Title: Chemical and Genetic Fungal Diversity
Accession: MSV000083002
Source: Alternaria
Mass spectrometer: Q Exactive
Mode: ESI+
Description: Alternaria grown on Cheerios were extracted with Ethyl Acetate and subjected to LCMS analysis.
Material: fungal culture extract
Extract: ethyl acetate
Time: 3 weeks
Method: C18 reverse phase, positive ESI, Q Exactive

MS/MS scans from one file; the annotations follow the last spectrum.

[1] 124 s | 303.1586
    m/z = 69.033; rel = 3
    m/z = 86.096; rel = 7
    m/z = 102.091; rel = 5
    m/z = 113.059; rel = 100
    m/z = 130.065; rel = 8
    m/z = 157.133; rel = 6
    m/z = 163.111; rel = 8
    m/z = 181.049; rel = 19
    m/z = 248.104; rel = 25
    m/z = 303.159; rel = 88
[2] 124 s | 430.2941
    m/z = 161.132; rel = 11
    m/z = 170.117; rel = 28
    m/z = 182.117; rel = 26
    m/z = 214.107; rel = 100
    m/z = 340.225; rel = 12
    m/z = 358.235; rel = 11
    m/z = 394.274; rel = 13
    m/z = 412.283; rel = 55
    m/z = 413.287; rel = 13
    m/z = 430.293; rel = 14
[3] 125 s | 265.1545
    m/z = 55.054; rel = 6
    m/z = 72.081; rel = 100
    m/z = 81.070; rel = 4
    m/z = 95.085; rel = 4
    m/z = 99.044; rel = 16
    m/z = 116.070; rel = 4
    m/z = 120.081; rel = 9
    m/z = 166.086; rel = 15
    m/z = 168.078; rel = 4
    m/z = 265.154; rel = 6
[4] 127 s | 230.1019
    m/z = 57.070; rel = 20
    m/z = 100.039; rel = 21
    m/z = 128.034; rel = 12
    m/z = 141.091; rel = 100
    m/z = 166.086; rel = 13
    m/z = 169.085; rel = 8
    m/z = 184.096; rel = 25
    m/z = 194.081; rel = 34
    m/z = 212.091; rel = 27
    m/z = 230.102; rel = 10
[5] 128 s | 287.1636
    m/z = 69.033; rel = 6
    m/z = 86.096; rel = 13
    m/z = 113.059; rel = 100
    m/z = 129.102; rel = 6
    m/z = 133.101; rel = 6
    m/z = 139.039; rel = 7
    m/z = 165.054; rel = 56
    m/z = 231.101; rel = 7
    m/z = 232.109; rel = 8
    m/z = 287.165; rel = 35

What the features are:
1 (303.1586): Composition C18H23O4+; not identified further. Estimated probability 0.98.
Peak assignments: 113.059 = C6H9O2+ | 163.111 = C11H15O+ | 181.049 = C9H9O4+ | 248.104 = C14H16O4+• | 303.159 = C18H23O4+ precursor
2 (430.2941): C26H39NO4, [M+H]+, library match (level 2). SMILES CCC(C)c1c(O)c(C(=O)C2C3C(C)CC(C)CC3C=CC2C2(C)OC2C)c(O)n1C.
Peak assignments: 161.132 = C12H17+ | 170.117 = C9H16NO2+ from *c1c(O)c(C(C)CC)n(C)c1O | 182.117 = C10H16NO2+ | 214.107 = C10H16NO4+ | 340.225 = C22H30NO2+ loss of C4H10O2 | 394.274 = C26H36NO2+ loss of 2 H2O | 412.283 = C26H38NO3+ loss of H2O | 430.293 = C26H40NO4+ precursor
3 (265.1545): Composition C14H21N2O3+; not identified further.
Peak assignments: 55.054 = C4H7+ | 72.081 = C4H10N+ | 99.044 = C5H7O2+ | 120.081 = C8H10N+ | 166.086 = C9H12NO2+ loss of C5H9NO | 265.154 = C14H21N2O3+ precursor
4 (230.1019): Likely formula C10H15NO5 ([M+H]+, ion C10H16NO5+). Estimated probability 0.82.
Peak assignments: 57.070 = C4H9+ | 100.039 = C4H6NO2+ | 128.034 = C5H6NO3+ | 141.091 = C8H13O2+ loss of C2H3NO3 | 166.086 = C9H12NO2+ loss of CH2O2 + H2O | 169.085 = C9H13O3+ loss of CH3NO2 | 184.096 = C9H14NO3+ loss of CH2O2 | 194.081 = C10H12NO3+ loss of 2 H2O | 212.091 = C10H14NO4+ loss of H2O | 230.102 = C10H16NO5+ precursor
5 (287.1636): Precursor ion composition C18H23O3+; no structure assigned.
Peak assignments: 69.033 = C4H5O+ | 113.059 = C6H9O2+ | 133.101 = C10H13+ | 139.039 = C7H7O3+ | 165.054 = C9H9O3+ | 231.101 = C14H15O3+ loss of C4H8 | 287.165 = C18H23O3+ precursor
